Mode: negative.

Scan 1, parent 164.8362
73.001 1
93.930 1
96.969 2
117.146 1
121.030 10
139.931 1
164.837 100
Unknown.

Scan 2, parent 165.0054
78.959 6
96.960 5
96.969 18
121.999 100 C4N3O2- loss of HNCO
123.008 12 C4HN3O2-•
165.005 37 C5HN4O3- precursor
C5HN4O3-; most likely C5H2N4O3 as [M-H]-. No structure assigned. Estimated probability 0.90.
Ranked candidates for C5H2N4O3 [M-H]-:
48% 2,6-dihydroxy-7,9-dihydro-8H-purin-8-one, O=C1N=c2nc(O)nc(O)c2=N1
3% 7aH-pyrazolo[4,3-d]pyrimidine-3,5,7-trione, O=C1N=C2C(=O)N=NC2C(=O)N1
49% something else

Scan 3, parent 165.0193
69.990 3
78.959 3
96.969 4
121.029 100 C7H5O2- loss of CO2
165.019 6 C8H5O4- precursor
C8H5O4-; most likely C8H6O4 as [M-H]-. No structure assigned. Estimated probability 1.00.
Ranked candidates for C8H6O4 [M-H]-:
38% Terephthalic acid, O=C(O)c1ccc(C(=O)O)cc1
62% something else

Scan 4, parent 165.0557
72.993 36 C2HO3- loss of C7H8
91.055 3 C7H7- loss of C2H2O3
103.055 6 C8H7- loss of CH2O3
119.050 36 C8H7O- loss of CH2O2
147.045 100 C9H7O2- loss of H2O
148.048 5
165.056 23 C9H9O3- precursor
Neutral formula C9H10O3 ([M-H]-); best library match 3-phenyllactic acid, SMILES c1ccc(CC(O)C(=O)O)cc1. The spectrum does not separate it from Tropic acid (O=C(O)C(CO)c1ccccc1). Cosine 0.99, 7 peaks.

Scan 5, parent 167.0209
69.009 5 C2HN2O- loss of C3H2N2O2
96.020 11 C3H2N3O- loss of C2HNO2
97.004 3 C3HN2O2- loss of C2H2N2O
124.015 61 C4H2N3O2- loss of HNCO
125.019 5
167.021 100 C5H3N4O3- precursor
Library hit: Uric acid; C5H4N4O3; [M-H]-; O=c1[nH]c(=O)c2[nH]c(=O)[nH]c2[nH]1. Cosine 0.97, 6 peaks.

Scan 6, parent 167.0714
86.893 10
93.912 10
96.960 10
100.875 10
123.081 100 C8H11O- loss of CO2
125.060 16 C7H9O2- loss of C2H2O
132.868 17
C9H11O3-; most likely C9H12O3 as [M-H]-. No structure assigned. Estimated probability 0.97.
Ranked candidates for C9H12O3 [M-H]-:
14% 5-methyl-3a,4,5,6,7,7a-hexahydro-2-benzofuran-1,3-dione, CC1CCC2C(=O)OC(=O)C2C1
7% 3,6-diethyl-4-hydroxypyran-2-one, CCc1cc(O)c(CC)c(=O)o1
3% methylhexahydrophthalic anhydride, CC12CCCCC1C(=O)OC2=O
76% something else

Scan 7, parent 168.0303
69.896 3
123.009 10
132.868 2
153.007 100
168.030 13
C7H6NO4-; most likely C7H7NO4 as [M-H]-. No structure assigned. Estimated probability 1.00.
Ranked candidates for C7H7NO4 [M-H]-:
13% 2-Methoxy-4-nitrophenol, COc1cc([N+](=O)[O-])ccc1O
12% 2-Methoxy-5-nitrophenol, COc1ccc([N+](=O)[O-])cc1O
3% 4-methoxy-2-nitrophenol, COc1ccc(O)c([N+](=O)[O-])c1
72% something else

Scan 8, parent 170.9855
70.000 3
98.957 15
114.951 18
126.881 25
126.951 3
126.995 100 C6H4ClO- loss of CO2
142.947 18
170.985 27 C7H4ClO3- precursor
C7H4ClO3-; most likely C7H5ClO3 as [M-H]-. No structure assigned. Estimated probability 1.00.
Ranked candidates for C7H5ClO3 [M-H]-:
32% 5-chlorosalicylic acid, O=C(O)c1cc(Cl)ccc1O
6% Meta-Chloroperoxybenzoic acid, O=C(OO)c1cccc(Cl)c1
4% 4-chloro-6-oxocyclohexa-2,4-diene-1-carboxylic acid, O=C(O)C1C=CC(Cl)=CC1=O
4% 3-chloro-2-hydroxybenzoic acid, O=C(O)c1cccc(Cl)c1O
54% something else

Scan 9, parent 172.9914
79.957 15
93.035 100 C6H5O- loss of SO3
172.991 42 C6H5O4S- precursor
[M-H]- of C6H6O4S: Phenylsulfate, O=S(=O)(O)Oc1ccccc1. Estimated probability 0.91.
Ranked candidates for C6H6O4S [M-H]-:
91% Phenylsulfate, O=S(=O)(O)Oc1ccccc1
9% something else

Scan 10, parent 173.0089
67.019 9 C4H3O- loss of C2H2O5
85.029 14 C4H5O2- loss of C2O4
111.009 100 C5H3O3- loss of CH2O3
154.947 7
C6H5O6-; most likely C6H6O6 as [M-H]-. No structure assigned. Estimated probability 0.94.
Ranked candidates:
9% 4-hydroxy-2,6-dioxooxane-4-carboxylic acid, O=C1CC(O)(C(=O)O)CC(=O)O1 as [M-H]- (in silico)
8% Citric acid, O=C(O)CC(O)(CC(=O)O)C(=O)O as [M-H-H2O]-
8% 5-oxooxolane-2,3-dicarboxylic acid, O=C1CC(C(=O)O)C(C(=O)O)O1 as [M-H]-
7% Aconitic acid, O=C(O)C=C(CC(=O)O)C(=O)O as [M-H]-
3% 2-(3-hydroxy-2,5-dioxooxolan-3-yl)acetic acid, O=C(O)CC1(O)CC(=O)OC1=O as [M-H]- (in silico)
65% something else

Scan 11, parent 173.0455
59.013 58 C2H3O2- loss of C5H6O3
83.050 11 C5H7O- loss of C2H2O4
100.953 24
111.045 100 C6H7O2- loss of CH2O3
116.948 16
129.056 98 C6H9O3- loss of CO2
144.943 20
154.947 70
155.035 24 C7H7O4- loss of H2O
173.046 17 C7H9O5- precursor
C7H9O5-; most likely C7H10O5 as [M-H]-. No structure assigned. Estimated probability 0.92.
Ranked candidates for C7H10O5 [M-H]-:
21% 2-Oxoheptanedioic acid, O=C(O)CCCCC(=O)C(=O)O
10% 3,4,5-trihydroxycyclohex-2-ene-1-carboxylic acid, O=C(O)C1C=C(O)C(O)C(O)C1
3% 4-oxoheptanedioic acid, O=C(O)CCC(=O)CCC(=O)O
66% something else

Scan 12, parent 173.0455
83.050 6 C5H7O- loss of C2H2O4
85.066 91 C5H9O- loss of C2O4
111.045 100 C6H7O2- loss of CH2O3
129.056 68 C6H9O3- loss of CO2
137.024 32 C7H5O3- loss of 2 H2O
154.947 3
155.035 31 C7H7O4- loss of H2O
173.045 48 C7H9O5- precursor
C7H9O5-; most likely C7H10O5 as [M-H]-. No structure assigned. Estimated probability 0.99.
Ranked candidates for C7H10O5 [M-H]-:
34% 4-oxoheptanedioic acid, O=C(O)CCC(=O)CCC(=O)O
9% 2-Oxoheptanedioic acid, O=C(O)CCCCC(=O)C(=O)O
7% O=CC(CCC(=O)O)CC(=O)O (in silico)
3% 2-(3-oxopropyl)butanedioic acid, O=CCCC(CC(=O)O)C(=O)O
47% something else
